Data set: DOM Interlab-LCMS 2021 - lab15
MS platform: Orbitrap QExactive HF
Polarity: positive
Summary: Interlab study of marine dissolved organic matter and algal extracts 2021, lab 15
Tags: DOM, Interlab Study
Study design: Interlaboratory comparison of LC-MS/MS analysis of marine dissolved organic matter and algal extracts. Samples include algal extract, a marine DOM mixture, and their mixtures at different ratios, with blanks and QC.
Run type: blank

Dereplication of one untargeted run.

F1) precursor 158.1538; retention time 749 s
HIGH [above 50% of base peak]: [158.154 [precursor]]
MID [15-50%]: [102.092 [C5H12NO+ loss of C4H8]]
LOW [below 15%]: [57.071 [C4H9+ loss of C5H11NO], 116.107]
ID: C9H20NO+; most likely C9H19NO as [M+H]+. No structure assigned.

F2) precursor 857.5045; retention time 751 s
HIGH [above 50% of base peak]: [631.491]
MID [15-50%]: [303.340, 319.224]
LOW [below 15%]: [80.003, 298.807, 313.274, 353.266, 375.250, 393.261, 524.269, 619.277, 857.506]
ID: Not annotated.

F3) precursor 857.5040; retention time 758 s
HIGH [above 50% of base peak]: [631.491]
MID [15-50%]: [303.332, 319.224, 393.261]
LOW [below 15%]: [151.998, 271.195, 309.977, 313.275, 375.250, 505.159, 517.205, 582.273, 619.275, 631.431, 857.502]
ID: No annotation.

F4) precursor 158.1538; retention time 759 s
HIGH [above 50% of base peak]: [158.154 [precursor]]
MID [15-50%]: [102.092 [C5H12NO+ loss of C4H8]]
LOW [below 15%]: [57.071 [C4H9+ loss of C5H11NO], 116.107]
ID: C9H20NO+; most likely C9H19NO as [M+H]+. No structure assigned.

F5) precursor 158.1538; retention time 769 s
HIGH [above 50% of base peak]: [158.154 [precursor]]
MID [15-50%]: [102.092 [C5H12NO+ loss of C4H8]]
LOW [below 15%]: [57.071 [C4H9+ loss of C5H11NO], 116.108]
ID: C9H20NO+; most likely C9H19NO as [M+H]+. No structure assigned.

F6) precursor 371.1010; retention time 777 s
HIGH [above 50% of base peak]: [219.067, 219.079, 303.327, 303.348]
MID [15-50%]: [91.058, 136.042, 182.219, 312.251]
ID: Unassigned.

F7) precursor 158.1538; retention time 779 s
HIGH [above 50% of base peak]: [158.154 [precursor]]
MID [15-50%]: [102.092 [C5H12NO+ loss of C4H8]]
LOW [below 15%]: [57.071 [C4H9+ loss of C5H11NO]]
ID: C9H20NO+; most likely C9H19NO as [M+H]+. No structure assigned.

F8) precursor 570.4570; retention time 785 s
HIGH [above 50% of base peak]: [89.060 [C4H9O2+], 133.086 [C6H13O3+], 371.228 [C16H35O9+ loss of C13H29N]]
MID [15-50%]: [177.112 [C8H17O4+], 303.339]
LOW [below 15%]: [87.045 [C4H7O2+], 107.070, 130.087, 277.217, 283.175, 326.321, 327.202 [C14H31O8+], 361.184]
ID: C29H64NO9+; most likely C29H60O9 as [M+NH4]+. No structure assigned. Likely class: Organooxygen compounds.
Ranked candidates for C29H60O9 [M+NH4]+: CCCCCCCCCCCC(C)OCCOCCOCCOCCOCCOCCOCCOCCO 26%; CCCCCCCCCCCCCOCCOCCOCCOCCOCCOCCOCCOCCO 14%; CCCCCCCCCCC(CC)OCCOCCOCCOCCOCCOCCOCCOCCO (in silico) 4%; CCCCCCC(CCCCCC)OCCOCCOCCOCCOCCOCCOCCOCCO (in silico) 3%; something else 53%

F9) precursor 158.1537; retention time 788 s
HIGH [above 50% of base peak]: [158.154 [precursor]]
MID [15-50%]: [102.092 [C5H12NO+ loss of C4H8]]
LOW [below 15%]: [57.071 [C4H9+ loss of C5H11NO]]
ID: C9H20NO+; most likely C9H19NO as [M+H]+. No structure assigned.

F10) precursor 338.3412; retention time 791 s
HIGH [above 50% of base peak]: [338.342 [precursor]]
MID [15-50%]: [83.086 [C6H11+], 321.315 [C22H41O+ loss of NH3]]
LOW [below 15%]: [52.960, 57.071 [C4H9+], 69.071 [C5H9+], 71.086 [C5H11+], 81.070 [C6H9+], 85.102 [C6H13+], 93.013, 93.070 [C7H9+], 95.086 [C7H11+], 97.102 [C7H13+], 100.076 [C5H10NO+], 109.102 [C8H13+], 111.081 [C7H11O+], 111.117 [C8H15+], 114.092 [C6H12NO+], 121.101 [C9H13+], 123.117 [C9H15+], 125.096 [C8H13O+], 128.107 [C7H14NO+], 135.117 [C10H15+], 135.888, 149.133 [C11H17+ loss of C11H27NO], 153.127 [C10H17O+ loss of C12H27N], 163.148 [C12H19+ loss of C10H25NO], 172.093, 220.987, 256.265 [C16H34NO+ loss of C6H10], 266.814, 279.108, 296.331, 303.305 [C22H39+ loss of H2O + NH3], 303.331, 303.347]
ID: [M+H]+ of FA 22:1 amide, C22H43NO.

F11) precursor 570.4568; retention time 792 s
HIGH [above 50% of base peak]: [89.060 [C4H9O2+], 133.086 [C6H13O3+], 303.337]
MID [15-50%]: [177.112 [C8H17O4+], 371.228 [C16H35O9+ loss of C13H29N]]
LOW [below 15%]: [53.989, 65.093, 85.102 [C6H13+], 87.045 [C4H7O2+], 91.059, 130.087, 158.844, 283.176 [C12H27O7+], 299.155, 312.010, 375.906, 381.683, 420.518, 426.838, 570.461 [precursor]]
ID: C29H64NO9+; most likely C29H60O9 as [M+NH4]+. No structure assigned. Likely class: Organooxygen compounds.
Ranked candidates for C29H60O9 [M+NH4]+: CCCCCCCCCCCC(C)OCCOCCOCCOCCOCCOCCOCCOCCO 26%; CCCCCCCCCCCCCOCCOCCOCCOCCOCCOCCOCCOCCO 14%; CCCCCCCCCCC(CC)OCCOCCOCCOCCOCCOCCOCCOCCO (in silico) 4%; CCCCCCC(CCCCCC)OCCOCCOCCOCCOCCOCCOCCOCCO (in silico) 3%; something else 53%

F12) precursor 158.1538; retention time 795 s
HIGH [above 50% of base peak]: [158.154 [precursor]]
MID [15-50%]: [102.092 [C5H12NO+ loss of C4H8]]
LOW [below 15%]: [57.071 [C4H9+ loss of C5H11NO], 116.107]
ID: C9H20NO+; most likely C9H19NO as [M+H]+. No structure assigned.

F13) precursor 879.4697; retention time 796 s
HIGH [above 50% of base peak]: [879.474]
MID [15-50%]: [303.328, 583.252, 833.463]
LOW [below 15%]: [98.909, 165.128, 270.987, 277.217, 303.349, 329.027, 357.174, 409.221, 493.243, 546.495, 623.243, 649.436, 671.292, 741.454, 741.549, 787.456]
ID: Unassigned.

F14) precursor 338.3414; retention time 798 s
HIGH [above 50% of base peak]: [338.342 [precursor]]
LOW [below 15%]: [55.055 [C4H7+], 57.071 [C4H9+], 69.071 [C5H9+], 71.086 [C5H11+], 77.002, 81.071 [C6H9+], 83.086 [C6H11+], 85.102 [C6H13+], 93.071 [C7H9+], 95.086 [C7H11+], 97.102 [C7H13+], 100.076 [C5H10NO+], 109.101 [C8H13+], 111.081 [C7H11O+], 111.108, 111.117 [C8H15+], 114.092 [C6H12NO+], 121.101 [C9H13+], 125.096 [C8H13O+], 125.133 [C9H17+], 128.107 [C7H14NO+], 135.117 [C10H15+], 137.132 [C10H17+], 149.133 [C11H17+ loss of C11H27NO], 153.128 [C10H17O+ loss of C12H27N], 158.095, 163.148 [C12H19+ loss of C10H25NO], 170.154 [C10H20NO+ loss of C12H24], 175.171, 190.017, 296.331, 303.305 [C22H39+ loss of H2O + NH3], 303.332, 317.020, 321.315 [C22H41O+ loss of NH3]]
ID: [M+H]+ of FA 22:1 amide, C22H43NO.

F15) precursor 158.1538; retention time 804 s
HIGH [above 50% of base peak]: [158.154 [precursor]]
MID [15-50%]: [102.092 [C5H12NO+ loss of C4H8]]
LOW [below 15%]: [57.071 [C4H9+ loss of C5H11NO], 116.107]
ID: C9H20NO+; most likely C9H19NO as [M+H]+. No structure assigned.

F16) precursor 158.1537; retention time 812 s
HIGH [above 50% of base peak]: [158.154 [precursor]]
MID [15-50%]: [102.092 [C5H12NO+ loss of C4H8]]
LOW [below 15%]: [57.071 [C4H9+ loss of C5H11NO], 116.107]
ID: C9H20NO+; most likely C9H19NO as [M+H]+. No structure assigned.

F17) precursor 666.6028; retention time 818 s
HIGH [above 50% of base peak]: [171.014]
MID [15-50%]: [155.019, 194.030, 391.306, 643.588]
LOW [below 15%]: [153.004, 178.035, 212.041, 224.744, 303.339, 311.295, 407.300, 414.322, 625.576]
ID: No confident match or formula.

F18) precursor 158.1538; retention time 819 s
HIGH [above 50% of base peak]: [158.154 [precursor]]
MID [15-50%]: [102.092 [C5H12NO+ loss of C4H8]]
LOW [below 15%]: [57.071 [C4H9+ loss of C5H11NO], 116.107]
ID: C9H20NO+; most likely C9H19NO as [M+H]+. No structure assigned.
